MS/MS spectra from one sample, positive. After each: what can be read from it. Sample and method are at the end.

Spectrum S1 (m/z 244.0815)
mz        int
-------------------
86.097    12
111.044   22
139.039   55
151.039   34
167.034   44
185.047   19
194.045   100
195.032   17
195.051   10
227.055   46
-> Composition C10H14NO6+; not identified further. Observed at 0.6 min.
Peak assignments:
  227.055: C10H11O6+ (NH3 lost)
  194.045: C9H8NO4+ (CH6O2 lost)
  167.034: C8H7O4+ (C2H7NO2 lost)
  151.039: C8H7O3+ (C2H7NO3 lost)
  139.039: C7H7O3+ (C3H7NO3 lost)
  111.044: C6H7O2+ (C4H7NO4 lost)

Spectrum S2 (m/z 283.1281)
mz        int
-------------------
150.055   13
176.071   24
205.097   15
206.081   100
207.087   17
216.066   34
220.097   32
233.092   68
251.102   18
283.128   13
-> Ion C13H19N2O5+, likely [M+H]+ of C13H18N2O5; structure open. Observed at 0.6 min.
Peak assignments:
  283.128: precursor
  251.102: C12H15N2O4+ (CH4O lost)
  233.092: C12H13N2O3+ (CH6O2 lost)
  220.097: C12H14NO3+ (CH5NO2 lost)
  216.066: C12H10NO3+ (CH9NO2 lost)
  206.081: C11H12NO3+ (C2H7NO2 lost)
  205.097: C11H13N2O2+ (C2H6O3 lost)
  176.071: C10H10NO2+ (C3H9NO3 lost)
  150.055: C8H8NO2+ (C5H11NO3 lost)

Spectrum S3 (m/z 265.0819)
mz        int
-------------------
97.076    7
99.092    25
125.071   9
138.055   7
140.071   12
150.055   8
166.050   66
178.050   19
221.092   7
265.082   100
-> Ion C12H13N2O5+, likely [M+H]+ of C12H12N2O5; structure open. Observed at 1.0 min.
Peak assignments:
  265.082: precursor
  221.092: C11H13N2O3+ (CO2 lost)
  178.050: C9H8NO3+ (C3H5NO2 lost)
  166.050: C8H8NO3+ (C4H5NO2 lost)
  150.055: C8H8NO2+ (C4H5NO3 lost)
  140.071: C7H10NO2+ (C5H3NO3 lost)
  138.055: C7H8NO2+ (C5H5NO3 lost)
  125.071: C6H9N2O+ (C6H4O4 lost)
  97.076: C5H9N2+ (C7H4O5 lost)

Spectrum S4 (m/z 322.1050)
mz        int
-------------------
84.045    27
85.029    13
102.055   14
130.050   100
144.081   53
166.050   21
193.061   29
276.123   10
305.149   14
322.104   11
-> Composition C14H16N3O6+; not identified further. Observed at 1.3 min.
Peak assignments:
  322.104: precursor
  193.061: C9H9N2O3+ (C5H7NO3 lost)
  166.050: C8H8NO3+ (C6H8N2O3 lost)
  144.081: C10H10N+ (C4H6N2O6 lost)
  130.050: C5H8NO3+ (C9H8N2O3 lost)
  102.055: C4H8NO2+
  85.029: C4H5O2+
  84.045: C4H6NO+

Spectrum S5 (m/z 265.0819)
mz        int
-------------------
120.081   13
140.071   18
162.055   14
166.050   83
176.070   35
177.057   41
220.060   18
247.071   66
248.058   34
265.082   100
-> Composition C12H13N2O5+; not identified further. Observed at 1.6 min.
Peak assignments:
  265.082: precursor
  247.071: C12H11N2O4+ (H2O lost)
  220.060: C11H10NO4+ (CH3NO lost)
  176.070: C10H10NO2+ (C2H3NO3 lost)
  166.050: C8H8NO3+ (C4H5NO2 lost)
  162.055: C9H8NO2+ (C3H5NO3 lost)
  140.071: C7H10NO2+ (C5H3NO3 lost)
  120.081: C8H10N+ (C4H3NO5 lost)

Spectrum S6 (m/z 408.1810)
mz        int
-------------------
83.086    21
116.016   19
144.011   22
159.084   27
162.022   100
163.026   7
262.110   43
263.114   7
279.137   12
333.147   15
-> Ion C16H30N3O7S+, likely [M+H]+ of C16H29N3O7S; structure open. Class: Carboxylic acids and derivatives. Observed at 1.8 min.
Chance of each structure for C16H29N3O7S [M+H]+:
  0.30 CCCC(CCO)SCC(NC(=O)CCC(N)C(=O)O)C(=O)NCC(=O)O
  0.70 other
Peak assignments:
  333.147: C14H25N2O5S+ (C2H5NO2 lost)
  279.137: C11H23N2O4S+ (C5H7NO3 lost)
  262.110: C11H20NO4S+ (C5H10N2O3 lost)
  162.022: C5H8NO3S+
  159.084: C8H15OS+
  144.011: C5H6NO2S+
  116.016: C4H6NOS+
  83.086: C6H11+

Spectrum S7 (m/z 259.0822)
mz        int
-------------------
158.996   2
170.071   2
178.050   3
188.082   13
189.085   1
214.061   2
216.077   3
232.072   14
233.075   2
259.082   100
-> Ion C12H11N4O3+, likely [M+H]+ of C12H10N4O3; structure open. Class: Pteridines and derivatives. Observed at 1.9 min.
Chance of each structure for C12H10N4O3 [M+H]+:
  0.09 8-methoxy-7-methyl-1H-benzo[g]pteridine-2,4-dione, COc1cc2nc3[nH]c(=O)[nH]c(=O)c3nc2cc1C
  0.07 11-hydroxylumichrome, Cc1cc2nc3[nH]c(=O)[nH]c(=O)c3nc2cc1CO
  0.84 other
Peak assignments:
  259.082: precursor
  232.072: C11H10N3O3+ (HCN lost)
  216.077: C11H10N3O2+ (HNCO lost)
  214.061: C11H8N3O2+ (CH3NO lost)
  188.082: C10H10N3O+ (C2HNO2 lost)
  178.050: C9H8NO3+ (C3H3N3 lost)
  170.071: C10H8N3+ (C2H3NO3 lost)

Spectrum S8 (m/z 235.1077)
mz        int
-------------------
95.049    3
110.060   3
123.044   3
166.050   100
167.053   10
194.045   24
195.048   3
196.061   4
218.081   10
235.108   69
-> Ion C12H15N2O3+, likely [M+H]+ of C12H14N2O3; structure open. Observed at 2.0 min.
Peak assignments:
  235.108: precursor
  218.081: C12H12NO3+ (NH3 lost)
  166.050: C8H8NO3+ (C4H7N lost)

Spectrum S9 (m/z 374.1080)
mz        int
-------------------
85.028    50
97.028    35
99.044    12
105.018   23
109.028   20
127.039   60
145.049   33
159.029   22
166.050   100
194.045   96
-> Composition C15H20NO10+; not identified further. Observed at 2.1 min.
Peak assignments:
  194.045: C9H8NO4+ (C6H12O6 lost)
  166.050: C8H8NO3+
  159.029: C6H7O5+
  145.049: C6H9O4+
  127.039: C6H7O3+
  109.028: C6H5O2+
  105.018: C3H5O4+
  99.044: C5H7O2+
  97.028: C5H5O2+
  85.028: C4H5O2+

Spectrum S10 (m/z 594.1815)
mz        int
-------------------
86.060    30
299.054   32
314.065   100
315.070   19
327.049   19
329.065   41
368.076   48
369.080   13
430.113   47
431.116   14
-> Composition C27H32NO14+; not identified further. Observed at 2.2 min.
Peak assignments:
  430.113: C21H20NO9+ (C6H12O5 lost)
  368.076: C19H14NO7+
  329.065: C17H13O7+
  327.049: C17H11O7+
  314.065: C16H12NO6+
  299.054: C16H11O6+
  86.060: C4H8NO+

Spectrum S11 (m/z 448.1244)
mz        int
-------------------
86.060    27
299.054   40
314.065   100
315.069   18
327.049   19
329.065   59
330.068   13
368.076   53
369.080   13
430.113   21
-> Ion C21H22NO10+, likely [M+H]+ of C21H21NO10; structure open. Class: Flavonoids. Observed at 2.2 min.
Peak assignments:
  430.113: C21H20NO9+ (H2O lost)
  368.076: C19H14NO7+ (C2H8O3 lost)
  329.065: C17H13O7+ (C4H9NO3 lost)
  327.049: C17H11O7+ (C4H11NO3 lost)
  314.065: C16H12NO6+ (C5H10O4 lost)
  299.054: C16H11O6+ (C5H11NO4 lost)
  86.060: C4H8NO+

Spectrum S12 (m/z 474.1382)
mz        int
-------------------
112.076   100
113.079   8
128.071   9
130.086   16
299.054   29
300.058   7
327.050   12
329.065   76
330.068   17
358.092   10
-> Ion C23H24NO10+, likely [M+H]+ of C23H23NO10; structure open. Observed at 2.3 min.
Peak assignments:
  358.092: C18H16NO7+ (C5H8O3 lost)
  329.065: C17H13O7+ (C6H11NO3 lost)
  327.050: C17H11O7+ (C6H13NO3 lost)
  299.054: C16H11O6+ (C7H13NO4 lost)
  130.086: C6H12NO2+
  128.071: C6H10NO2+
  112.076: C6H10NO+

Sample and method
Source: Zea mays
MS platform: Q-Exactive
Preparation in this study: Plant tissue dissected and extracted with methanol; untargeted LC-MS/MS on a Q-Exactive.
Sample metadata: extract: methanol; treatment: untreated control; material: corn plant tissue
Study: Corn-Bacillus Interaction V
